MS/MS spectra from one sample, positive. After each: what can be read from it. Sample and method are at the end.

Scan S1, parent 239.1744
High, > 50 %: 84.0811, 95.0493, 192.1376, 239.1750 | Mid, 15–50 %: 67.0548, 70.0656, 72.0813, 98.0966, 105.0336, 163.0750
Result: Assigned ions: 192.1376 C12H18NO+, 105.0336 C7H5O+, 95.0493 C6H7O+, 84.0811 C5H10N+. The ion is C13H23N2O2+. Confidence 0.99. Elutes at 175 s.

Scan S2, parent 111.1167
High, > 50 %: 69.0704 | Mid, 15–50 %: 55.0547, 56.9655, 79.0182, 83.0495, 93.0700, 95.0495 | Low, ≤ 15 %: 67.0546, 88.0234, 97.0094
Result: Fragments: 69.0704 C5H9+, 67.0546 C5H7+, 55.0547 C4H7+. The ion is C8H15+. Confidence 1.00. Elutes at 175 s.

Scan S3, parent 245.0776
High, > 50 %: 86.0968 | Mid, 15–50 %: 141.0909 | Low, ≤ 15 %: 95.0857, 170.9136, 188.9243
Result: Not annotated. Elutes at 178 s.

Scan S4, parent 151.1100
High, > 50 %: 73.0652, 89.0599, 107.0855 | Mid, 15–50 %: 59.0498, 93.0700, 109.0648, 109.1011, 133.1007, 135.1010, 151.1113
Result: Main product ions: 133.1007 C10H13+, 109.0648 C7H9O+, 107.0855 C8H11+, 93.0700 C7H9+, 73.0652 C4H9O+, 59.0498 C3H7O+. The ion is C10H15O+. Confidence 0.92. Elutes at 182 s.

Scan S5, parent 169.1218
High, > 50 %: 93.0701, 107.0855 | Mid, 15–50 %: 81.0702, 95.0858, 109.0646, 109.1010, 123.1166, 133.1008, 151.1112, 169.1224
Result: Main product ions: 123.1166 C9H15+, 107.0855 C8H11+, 93.0701 C7H9+, 81.0702 C6H9+. C10H17O2+; most likely C10H16O2 as [M+H]+. No structure assigned. Confidence 0.95. Elutes at 183 s.

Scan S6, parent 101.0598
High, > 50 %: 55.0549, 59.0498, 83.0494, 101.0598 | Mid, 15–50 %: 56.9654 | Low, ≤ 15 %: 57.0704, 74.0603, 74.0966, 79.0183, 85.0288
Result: Assigned ions: 83.0494 C5H7O+, 55.0549 C4H7+. The ion is C5H9O2+. Confidence 1.00. Elutes at 184 s.

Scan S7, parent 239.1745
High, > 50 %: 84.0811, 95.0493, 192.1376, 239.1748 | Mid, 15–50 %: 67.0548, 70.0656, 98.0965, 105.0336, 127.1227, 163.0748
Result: Fragments: 192.1376 C12H18NO+, 95.0493 C6H7O+. The ion is C13H23N2O2+. Confidence 0.99. Elutes at 185 s.

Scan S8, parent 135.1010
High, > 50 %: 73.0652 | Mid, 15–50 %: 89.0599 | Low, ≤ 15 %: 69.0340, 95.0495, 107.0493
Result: Assigned ions: 89.0599 C4H9O2+, 73.0652 C4H9O+. The ion is C6H15O3+. Confidence 1.00. Elutes at 189 s.

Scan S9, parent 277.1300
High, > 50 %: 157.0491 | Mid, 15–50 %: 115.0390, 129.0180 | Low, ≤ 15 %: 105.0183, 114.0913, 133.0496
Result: The ion is C13H22KN2O2+. This ion alone may not settle the call. Confidence 0.93. Elutes at 192 s.

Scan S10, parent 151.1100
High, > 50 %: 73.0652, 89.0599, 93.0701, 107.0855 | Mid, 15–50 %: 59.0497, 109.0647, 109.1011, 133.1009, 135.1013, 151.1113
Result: Peaks explained: 109.0647 C7H9O+, 107.0855 C8H11+, 93.0701 C7H9+, 73.0652 C4H9O+. The ion is C10H15O+. Confidence 0.92. Elutes at 192 s.

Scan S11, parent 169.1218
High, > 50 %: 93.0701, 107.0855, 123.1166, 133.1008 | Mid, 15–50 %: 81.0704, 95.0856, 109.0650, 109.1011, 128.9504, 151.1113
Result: Main product ions: 107.0855 C8H11+, 93.0701 C7H9+. The ion is C10H17O2+. Confidence 1.00. Elutes at 194 s.

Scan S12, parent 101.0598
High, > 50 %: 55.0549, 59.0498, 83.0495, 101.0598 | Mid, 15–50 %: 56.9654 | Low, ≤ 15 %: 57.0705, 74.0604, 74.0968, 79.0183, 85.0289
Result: Fragment formulas: 83.0495 C5H7O+, 55.0549 C4H7+. C5H9O2+; most likely C5H8O2 as [M+H]+. No structure assigned. Confidence 0.99. Elutes at 195 s.
Candidates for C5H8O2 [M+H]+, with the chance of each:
  Acetylacetone, CC(=O)CC(C)=O, p=0.35
  4-Oxopentanal, CC(=O)CCC=O, p=0.10
  Glutaraldehyde, O=CCCCC=O, p=0.09
  other, p=0.46

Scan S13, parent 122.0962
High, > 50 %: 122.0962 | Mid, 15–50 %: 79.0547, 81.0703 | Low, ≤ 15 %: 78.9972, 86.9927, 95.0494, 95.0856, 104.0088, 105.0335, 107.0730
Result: Peaks explained: 95.0856 C7H11+, 81.0703 C6H9+, 79.0547 C6H7+. The ion is C8H12N+. Confidence 0.93. Elutes at 200 s.

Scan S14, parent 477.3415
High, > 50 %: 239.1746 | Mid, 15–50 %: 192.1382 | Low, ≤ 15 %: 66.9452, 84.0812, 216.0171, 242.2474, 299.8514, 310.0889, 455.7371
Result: Unknown. Elutes at 204 s.

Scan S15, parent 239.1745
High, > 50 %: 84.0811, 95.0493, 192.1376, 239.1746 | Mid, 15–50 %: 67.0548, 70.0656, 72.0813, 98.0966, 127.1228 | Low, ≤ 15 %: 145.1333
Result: Assigned ions: 192.1376 C12H18NO+, 95.0493 C6H7O+, 84.0811 C5H10N+. The ion is C13H23N2O2+. Confidence 0.99. Elutes at 206 s.

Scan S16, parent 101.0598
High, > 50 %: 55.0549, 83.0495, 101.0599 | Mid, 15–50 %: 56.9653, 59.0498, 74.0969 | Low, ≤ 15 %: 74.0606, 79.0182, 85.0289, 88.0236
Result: The ion is C5H9O2+. Confidence 1.00. Elutes at 206 s.

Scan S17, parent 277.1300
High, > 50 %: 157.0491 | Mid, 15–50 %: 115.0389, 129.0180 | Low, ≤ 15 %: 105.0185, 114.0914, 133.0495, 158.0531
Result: The ion is C13H22KN2O2+. This ion alone may not settle the call. Confidence 0.94. Elutes at 206 s.

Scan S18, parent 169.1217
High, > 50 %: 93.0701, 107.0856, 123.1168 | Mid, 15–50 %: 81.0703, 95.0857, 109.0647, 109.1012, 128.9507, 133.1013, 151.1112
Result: Fragment formulas: 133.1013 C10H13+, 123.1168 C9H15+, 109.1012 C8H13+, 107.0856 C8H11+, 93.0701 C7H9+, 81.0703 C6H9+. C10H17O2+; most likely C10H16O2 as [M+H]+. No structure assigned. Confidence 0.95. Elutes at 206 s.

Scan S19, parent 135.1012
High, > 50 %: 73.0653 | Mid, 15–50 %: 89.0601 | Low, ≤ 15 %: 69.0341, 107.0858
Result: Peaks explained: 89.0601 C4H9O2+, 73.0653 C4H9O+. The ion is C6H15O3+. Confidence 1.00. Elutes at 209 s.

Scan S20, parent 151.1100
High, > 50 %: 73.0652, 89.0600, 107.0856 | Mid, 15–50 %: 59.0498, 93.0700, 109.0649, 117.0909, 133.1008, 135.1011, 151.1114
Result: Fragment formulas: 107.0856 C8H11+, 73.0652 C4H9O+. The ion is C10H15O+. Confidence 0.92. Elutes at 211 s.

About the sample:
Organisms in the study include: Bacteria, Fungi
Acquired on: Q Exactive Plus
Material: building material coupon swab
Setting: high humidity chamber (94% relative humidity)
Title: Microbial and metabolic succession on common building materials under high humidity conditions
